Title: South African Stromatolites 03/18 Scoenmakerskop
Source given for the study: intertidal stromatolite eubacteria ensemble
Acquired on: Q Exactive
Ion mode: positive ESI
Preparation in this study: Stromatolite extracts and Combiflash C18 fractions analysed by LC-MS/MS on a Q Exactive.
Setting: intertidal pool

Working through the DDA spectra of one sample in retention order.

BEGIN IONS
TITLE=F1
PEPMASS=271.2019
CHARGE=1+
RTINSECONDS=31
271.2018 100 C14H27N2O3+ precursor
254.1751 3 C14H24NO3+
243.2071 5 C13H27N2O2+
198.1124 8 C10H16NO3+
170.1177 12 C9H16NO2+
152.1073 2 C9H14NO+
147.9433 1
140.1434 10 C9H18N+
132.0651 1 C5H10NO3+
123.1168 14 C9H15+
114.0553 1 C5H8NO2+
89.0891 1
84.0808 3 C5H10N+
84.0440 1 C4H6NO+
81.0702 2 C6H9+
END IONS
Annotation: Likely formula C14H26N2O3 ([M+H]+, ion C14H27N2O3+). Estimated probability 0.95.
Chance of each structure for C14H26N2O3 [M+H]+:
  CC1(C)CC(N(C=O)CCCC(=O)O)CC(C)(C)N1 (in silico) (16%)
  CC1(C)CC(NC(=O)CCCC(=O)O)CC(C)(C)N1 (5%)
  none of these (79%)

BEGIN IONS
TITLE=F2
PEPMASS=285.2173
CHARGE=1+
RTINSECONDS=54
285.2175 100 C15H29N2O3+ precursor
268.1916 3 C15H26NO3+
257.2222 3 C14H29N2O2+
240.1526 1
212.1280 11 C11H18NO3+
184.1339 9 C10H18NO2+
140.1432 9 C9H18N+
123.1170 12 C9H15+
88.9672 1
84.0810 3 C5H10N+
END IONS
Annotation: Tentative composition C15H29N2O3+. Estimated probability 0.81.

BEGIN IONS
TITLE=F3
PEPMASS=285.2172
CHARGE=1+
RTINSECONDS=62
285.2176 100 C15H29N2O3+ precursor
268.1902 3 C15H26NO3+
257.2228 5 C14H29N2O2+
240.1534 2
212.1288 9 C11H18NO3+
184.1332 14 C10H18NO2+
140.1436 9 C9H18N+
135.0212 1
128.0712 1 C6H10NO2+
123.1168 13 C9H15+
95.9664 1
93.0115 1
84.0813 2 C5H10N+
END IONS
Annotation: Tentative composition C15H29N2O3+. Estimated probability 0.81.

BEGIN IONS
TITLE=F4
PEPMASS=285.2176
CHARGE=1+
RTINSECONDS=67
285.2175 100 C15H29N2O3+ precursor
268.1905 3 C15H26NO3+
257.2223 5 C14H29N2O2+
212.1286 10 C11H18NO3+
184.1334 13 C10H18NO2+
166.1236 2 C10H16NO+
146.0813 2 C6H12NO3+
140.1434 12 C9H18N+
128.0708 2 C6H10NO2+
123.1169 13 C9H15+
81.0700 1 C6H9+
END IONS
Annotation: Tentative composition C15H29N2O3+. Estimated probability 0.81.

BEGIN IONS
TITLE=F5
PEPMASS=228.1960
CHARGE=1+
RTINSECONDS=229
228.1968 13 C13H26NO2+ precursor
211.1698 11 C13H23O2+
193.1588 28 C13H21O+
175.1482 68 C13H19+
163.9405 8
151.1480 13 C11H19+
149.1329 7 C11H17+
147.1169 11 C11H15+
137.0960 11
133.1012 20 C10H13+
123.1170 10 C9H15+
119.0856 18 C9H11+
111.0806 9 C7H11O+
109.1012 65 C8H13+
107.0855 8 C8H11+
105.0701 8 C8H9+
97.1013 22 C7H13+
97.0648 8 C6H9O+
95.0856 100 C7H11+
93.0699 13 C7H9+
83.0857 38 C6H11+
81.0700 43 C6H9+
END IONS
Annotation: The ion is C13H26NO2+. Class: Fatty Acyls. Estimated probability 1.00.

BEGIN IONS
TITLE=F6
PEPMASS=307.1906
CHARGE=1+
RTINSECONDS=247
307.1891 14 C18H27O4+ precursor
289.1800 100 C18H25O3+
271.1697 11 C18H23O2+
163.0754 8 C10H11O2+
159.0806 7 C11H11O+
135.0804 4 C9H11O+
133.1011 7 C10H13+
121.0650 5 C8H9O+
119.0856 5 C9H11+
107.0860 4 C8H11+
97.0649 8 C6H9O+
95.0857 4 C7H11+
83.0493 16 C5H7O+
81.0701 4 C6H9+
79.0546 4
END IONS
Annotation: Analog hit: 14 alpha-hydroxytestosterone | CC12CCC(=O)C=C1CCC1C2CCC2(C)C(O)CCC12O | [M+H]+ | delta +1.9793 | +O -CH2. (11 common, 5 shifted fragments) Likely C18H26O4, observed as [M+H]+. Treat the relationship as a lead only.

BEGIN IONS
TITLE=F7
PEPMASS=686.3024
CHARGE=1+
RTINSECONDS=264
669.2755 83 C32H45O15+
625.2490 10 C30H41O14+
453.1771 8 C22H29O10+
409.1483 6 C20H25O9+
281.1044 7
237.0759 23 C12H13O5+
217.1069 20 C10H17O5+
193.0496 30 C10H9O4+
173.0813 14 C8H13O4+
155.0704 100 C8H11O3+
149.0235 9 C8H5O3+
127.0756 7 C7H11O2+
111.0441 12 C6H7O2+
83.0495 9 C5H7O+
END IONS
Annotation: Likely formula C32H44O15 ([M+NH4]+, ion C32H48NO15+). Class: Carboxylic acids and derivatives. Estimated probability 0.88.
Chance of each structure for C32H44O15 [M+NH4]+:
  O=C1CCCCC(=O)OCCOCCOC(=O)c2ccc(cc2)C(=O)OCCOCCOC(=O)CCCCC(=O)OCCOCCO1 (in silico) (6%)
  O=C1CCCCC(=O)OCCOCCOC(=O)c2ccccc2C(=O)OCCOCCOC(=O)CCCCC(=O)OCCOCCO1 (in silico) (5%)
  O=C1CCCCC(=O)OCCOCCOC(=O)c2cccc(c2)C(=O)OCCOCCOC(=O)CCCCC(=O)OCCOCCO1 (in silico) (4%)
  none of these (85%)

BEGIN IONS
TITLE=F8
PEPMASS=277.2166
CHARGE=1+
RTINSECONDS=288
277.2166 80 C18H29O2+ precursor
175.1478 9 C13H19+
171.1174 9
165.0550 17
163.1484 14 C12H19+
161.1330 12 C12H17+
149.1327 31 C11H17+
147.1167 16 C11H15+
147.0447 10
135.1168 67 C10H15+
133.1013 27 C10H13+
121.1014 67 C9H13+
119.0858 16 C9H11+
109.1014 21 C8H13+
107.0856 58 C8H11+
105.0699 13 C8H9+
95.0857 34 C7H11+
93.0700 100 C7H9+
91.0545 15 C7H7+
83.0858 11 C6H11+
81.0701 40 C6H9+
79.0545 59 C6H7+
END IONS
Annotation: The ion is C18H29O2+. Estimated probability 1.00.

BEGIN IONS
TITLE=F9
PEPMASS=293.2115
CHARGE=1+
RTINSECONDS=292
275.2007 11 C18H27O2+
219.1746 100 C15H23O+
147.1168 5 C11H15+
145.1012 6 C11H13+
133.1010 5 C10H13+
131.0857 9 C10H11+
121.1011 5 C9H13+
119.0856 11 C9H11+
117.0701 6 C9H9+
109.1012 5 C8H13+
107.0856 9 C8H11+
105.0701 9 C8H9+
95.0856 10 C7H11+
93.0698 9 C7H9+
91.0543 10 C7H7+
81.0701 8 C6H9+
79.0545 5 C6H7+
END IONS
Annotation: The ion is C18H29O3+. Estimated probability 1.00.

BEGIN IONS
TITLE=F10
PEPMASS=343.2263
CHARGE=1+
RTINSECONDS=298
343.2250 7 C22H31O3+ precursor
326.3045 5
282.2792 28
273.1856 14 C18H25O2+
221.1542 5 C14H21O2+
173.0967 4 C12H13O+
169.1013 8 C13H13+
163.0753 11 C10H11O2+
145.1010 5 C11H13+
135.0804 9 C9H11O+
127.1117 12 C8H15O+
117.0700 7 C9H9+
109.1013 100 C8H13+
105.0335 7 C7H5O+
95.0493 16 C6H7O+
93.0700 5 C7H9+
85.0650 5 C5H9O+
81.0701 4 C6H9+
END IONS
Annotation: The ion is C22H31O3+. Estimated probability 1.00.

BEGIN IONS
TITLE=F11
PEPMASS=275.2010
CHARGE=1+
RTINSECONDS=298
275.2007 100 C18H27O2+ precursor
257.1897 5 C18H25O+
161.1317 5 C12H17+
159.1170 8 C12H15+
149.0962 8 C10H13O+
147.1171 17 C11H15+
145.1011 6 C11H13+
133.1013 31 C10H13+
131.0857 6 C10H11+
121.1012 8 C9H13+
119.0857 24 C9H11+
117.0698 5 C9H9+
109.1011 8 C8H13+
107.0855 12 C8H11+
105.0701 31 C8H9+
97.0649 4 C6H9O+
95.0855 12 C7H11+
93.0699 16 C7H9+
91.0545 16 C7H7+
83.0858 6 C6H11+
81.0700 11 C6H9+
79.0546 16 C6H7+
END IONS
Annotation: The ion is C18H27O2+. Class: Fatty Acyls. Estimated probability 1.00.

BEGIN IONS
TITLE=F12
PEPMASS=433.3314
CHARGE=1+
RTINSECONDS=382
433.3320 25 C27H45O4+ precursor
415.3210 100 C27H43O3+
397.3097 49 C27H41O2+
373.3116 13 C25H41O2+
369.3146 13 C26H41O+
351.3061 7 C26H39+
239.1779 5
191.1076 5 C12H15O2+
189.0913 10 C12H13O2+
177.0907 6 C11H13O2+
145.1015 8 C11H13+
143.0854 6 C11H11+
135.1169 5 C10H15+
131.0858 6 C10H11+
111.1169 5 C8H15+
109.1011 11 C8H13+
105.0701 7 C8H9+
95.0854 20 C7H11+
91.0543 5 C7H7+
83.0857 5 C6H11+
81.0701 11 C6H9+
81.0336 8 C5H5O+
END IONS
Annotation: The ion is C27H45O4+. Class: Steroids and steroid derivatives. Estimated probability 0.99.
Chance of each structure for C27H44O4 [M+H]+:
  CC(C)CCCC(C)C1CCC2C3=CC(O)C45CC(O)CCC4(C)C3(CCC21C)OO5 (7%)
  3beta,5alpha,9alpha-trihydroxycholest-7-en-6-one, CC(C)CCCC(C)C1CCC2C3=CC(=O)C4(O)CC(O)CCC4(C)C3(O)CCC21C (4%)
  CC(C)CCCC(C)C1CCC2C3C4OCC5(CCC(O)CC5(O)C4=O)C3CCC12C (4%)
  CC(C)CCCC(C)C1CCC2(O)C3=CC(=O)C4CC(O)C(O)CC4(C)C3CCC12C (4%)
  none of these (81%)

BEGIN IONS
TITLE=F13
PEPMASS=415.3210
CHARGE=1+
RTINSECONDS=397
397.3106 100 C27H41O2+
379.3000 68 C27H39O+
353.2840 44
269.2268 15
267.1737 20
243.1376 15 C16H19O2+
225.1277 24 C16H17O+
187.1121 19 C13H15O+
173.0968 23 C12H13O+
159.1175 16 C12H15+
149.1326 19 C11H17+
147.1169 18 C11H15+
145.1015 15 C11H13+
133.1015 15 C10H13+
119.0857 16 C9H11+
111.1168 36
109.1013 19 C8H13+
107.0858 15 C8H11+
95.0856 30 C7H11+
93.0701 15 C7H9+
83.0857 15 C6H11+
81.0701 31 C6H9+
END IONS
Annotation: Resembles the [M+H]+ spectrum of 7-Oxocholesterol (CC(C)CCCC(C)C1CCC2C3C(=O)C=C4CC(O)CCC4(C)C3CCC12C, m/z 401.3414); the precursor differs by +O -H2. 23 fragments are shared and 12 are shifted. That gives C27H42O3 ([M+H]+). The scaffold is a hypothesis.

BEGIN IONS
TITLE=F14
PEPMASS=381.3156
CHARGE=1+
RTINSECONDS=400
381.3174 20 C27H41O+ precursor
363.3053 100 C27H39+
353.3224 6
348.2828 9
269.1907 7 C19H25O+
263.1799 6
251.1799 12 C19H23+
250.1717 10 C19H22+•
237.1643 7 C18H21+
223.1477 17 C17H19+
211.1480 15 C16H19+
209.1331 23 C16H17+
197.1333 9 C15H17+
195.1165 19 C15H15+
183.1171 11 C14H15+
175.1116 11 C12H15O+
171.1168 7 C13H15+
157.1013 33 C12H13+
155.0858 9 C12H11+
109.1013 6 C8H13+
95.0855 9 C7H11+
81.0701 6 C6H9+
END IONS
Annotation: The ion is C27H41O+. Estimated probability 1.00.

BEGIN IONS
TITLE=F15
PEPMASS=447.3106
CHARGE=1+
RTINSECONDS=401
321.2430 7 C20H33O3+
303.2322 100 C20H31O2+
257.2267 6 C19H29+
207.2108 11 C15H27+
191.1069 10 C12H15O2+
145.1015 6 C11H13+
137.1326 5 C10H17+
127.0755 6 C7H11O2+
123.1169 8 C9H15+
109.1012 10 C8H13+
95.0857 87 C7H11+
81.0701 8 C6H9+
END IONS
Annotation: The ion is C27H43O5+. Estimated probability 0.96.

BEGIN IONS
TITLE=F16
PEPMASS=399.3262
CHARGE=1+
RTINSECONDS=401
399.3266 92 C27H43O2+ precursor
381.3157 100 C27H41O+
363.3052 42 C27H39+
353.3210 63 C26H41+
191.1070 26 C12H15O2+
175.1119 24 C12H15O+
163.1119 27 C11H15O+
159.1171 44 C12H15+
157.1014 40 C12H13+
147.1170 50 C11H15+
145.1013 59 C11H13+
133.1013 39 C10H13+
131.0856 25 C10H11+
123.1169 25 C9H15+
121.1013 30 C9H13+
109.1014 44 C8H13+
107.0857 33 C8H11+
105.0700 32 C8H9+
95.0856 74 C7H11+
93.0700 25 C7H9+
83.0858 26 C6H11+
81.0702 40 C6H9+
END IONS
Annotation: The ion is C27H43O2+. Estimated probability 1.00.

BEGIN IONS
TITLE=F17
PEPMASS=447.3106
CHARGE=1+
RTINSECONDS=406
321.2428 12 C20H33O3+
303.2322 100 C20H31O2+
257.2265 8 C19H29+
207.2107 11 C15H27+
191.1069 9 C12H15O2+
145.1010 5 C11H13+
123.1171 6 C9H15+
109.1014 9 C8H13+
95.0856 72 C7H11+
81.0702 7 C6H9+
END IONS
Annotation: The ion is C27H43O5+. Estimated probability 0.96.

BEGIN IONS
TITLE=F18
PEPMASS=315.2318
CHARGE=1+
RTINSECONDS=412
315.2325 32 C21H31O2+ precursor
199.1469 4
149.1326 9 C11H17+
149.0599 100 C9H9O2+
147.1163 4 C11H15+
135.1176 5 C10H15+
121.1013 5 C9H13+
107.0856 8 C8H11+
105.0337 24 C7H5O+
93.0704 4 C7H9+
91.9038 5
83.0856 6 C6H11+
END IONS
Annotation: The ion is C21H31O2+. Estimated probability 0.99.

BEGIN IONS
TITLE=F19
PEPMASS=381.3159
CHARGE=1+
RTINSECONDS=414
381.3161 38 C27H41O+ precursor
363.3050 100 C27H39+
251.1806 18 C19H23+
250.1718 10 C19H22+•
227.1434 8 C16H19O+
223.1486 17 C17H19+
211.1480 17 C16H19+
209.1334 22 C16H17+
197.1326 10 C15H17+
195.1166 17 C15H15+
193.1956 5 C14H25+
183.1167 7 C14H15+
175.1120 13 C12H15O+
173.0970 5 C12H13O+
171.1172 6 C13H15+
169.1015 7 C13H13+
157.1015 32 C12H13+
155.0860 7 C12H11+
109.1015 8 C8H13+
97.1013 6 C7H13+
83.0859 5 C6H11+
81.0702 7 C6H9+
END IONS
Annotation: The ion is C27H41O+. Class: Steroids and steroid derivatives. Estimated probability 1.00.

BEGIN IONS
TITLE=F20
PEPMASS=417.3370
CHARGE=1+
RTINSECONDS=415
399.3258 89 C27H43O2+
381.3162 100 C27H41O+
371.3319 36
363.3048 31 C27H39+
353.3209 64 C26H41+
271.2425 51
159.1169 29 C12H15+
147.1169 40 C11H15+
145.1011 54 C11H13+
135.1169 26 C10H15+
135.0804 46
133.1014 41 C10H13+
123.1168 29 C9H15+
121.1013 28 C9H13+
119.0855 36 C9H11+
109.1013 45 C8H13+
107.0856 42 C8H11+
105.0701 33 C8H9+
97.1013 25 C7H13+
95.0856 89 C7H11+
93.0699 34 C7H9+
81.0701 58 C6H9+
END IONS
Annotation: Level 3: related to the [M+H-H2O]+ ion of Deoxycholic acid, CC(CCC(=O)O)C1CCC2C3CCC4CC(O)CCC4(C)C3CC(O)C12C, with +C3H6 (+42.0470 Da). 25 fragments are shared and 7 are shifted. That gives C27H45O3+. Treat the relationship as a lead only.

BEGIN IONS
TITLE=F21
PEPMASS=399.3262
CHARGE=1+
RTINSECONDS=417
399.3268 100 C27H43O2+ precursor
381.3159 98 C27H41O+
363.3047 43 C27H39+
353.3195 48 C26H41+
271.2429 25 C20H31+
175.1119 22 C12H15O+
159.1172 35 C12H15+
157.1014 29 C12H13+
147.1171 39 C11H15+
145.1014 48 C11H13+
135.1171 18 C10H15+
133.1013 32 C10H13+
131.0856 17 C10H11+
123.1169 19 C9H15+
121.1013 27 C9H13+
119.0857 21 C9H11+
109.1015 39 C8H13+
107.0857 28 C8H11+
105.0700 20 C8H9+
97.1013 18 C7H13+
95.0856 54 C7H11+
81.0702 32 C6H9+
END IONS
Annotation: The ion is C27H43O2+. Estimated probability 0.99.

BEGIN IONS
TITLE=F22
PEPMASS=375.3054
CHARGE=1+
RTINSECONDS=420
375.3053 100 C28H39+ precursor
296.1920 3
251.1806 17 C19H23+
250.1716 13 C19H22+•
249.1642 26 C19H21+
235.1491 8 C18H19+
223.1487 9 C17H19+
209.1324 6 C16H17+
195.1173 7 C15H15+
157.1016 7 C12H13+
156.8266 4
144.9263 4
109.1007 4 C8H13+
90.9767 5
83.0856 7 C6H11+
81.0704 4 C6H9+
END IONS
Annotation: The ion is C28H39+. Estimated probability 0.95.

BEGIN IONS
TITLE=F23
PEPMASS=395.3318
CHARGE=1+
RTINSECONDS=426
395.3329 19 C28H43O+ precursor
377.3208 100 C28H41+
362.2969 9
251.1799 9 C19H23+
250.1720 9
237.1643 10 C18H21+
235.1481 5
227.1430 7 C16H19O+
223.1488 13 C17H19+
211.1487 11 C16H19+
209.1327 17 C16H17+
197.1328 6 C15H17+
195.1173 13 C15H15+
183.1171 13 C14H15+
175.1121 9 C12H15O+
157.1015 19 C12H13+
155.0857 6 C12H11+
145.1014 7 C11H13+
123.1168 5 C9H15+
111.1169 5 C8H15+
109.1010 8 C8H13+
95.0856 6 C7H11+
END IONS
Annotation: The ion is C28H43O+. Estimated probability 1.00.

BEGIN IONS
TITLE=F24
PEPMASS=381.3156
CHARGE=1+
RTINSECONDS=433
381.3163 51 C27H41O+ precursor
363.3050 81 C27H39+
255.1747 15 C18H23O+
251.1786 24
241.1593 31 C17H21O+
237.1649 23 C18H21+
229.1583 10 C16H21O+
227.1434 100 C16H19O+
223.1490 18 C17H19+
215.1434 20 C15H19O+
213.1274 21 C15H17O+
211.1489 14 C16H19+
209.1329 57 C16H17+
201.1286 8
197.1327 19 C15H17+
195.1170 28 C15H15+
175.1124 8 C12H15O+
157.1015 14 C12H13+
111.1171 12 C8H15+
97.1013 9 C7H13+
95.0857 10 C7H11+
83.0860 16 C6H11+
END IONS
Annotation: The ion is C27H41O+. Estimated probability 0.99.

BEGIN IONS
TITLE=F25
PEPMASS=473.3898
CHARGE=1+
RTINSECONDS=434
473.3898 54 C33H49N2+ precursor
337.2643 100 C23H33N2+
269.2015 16 C18H25N2+
200.1310 39 C13H16N2+•
81.0701 9 C6H9+
END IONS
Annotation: The ion is best explained as C33H49N2+.
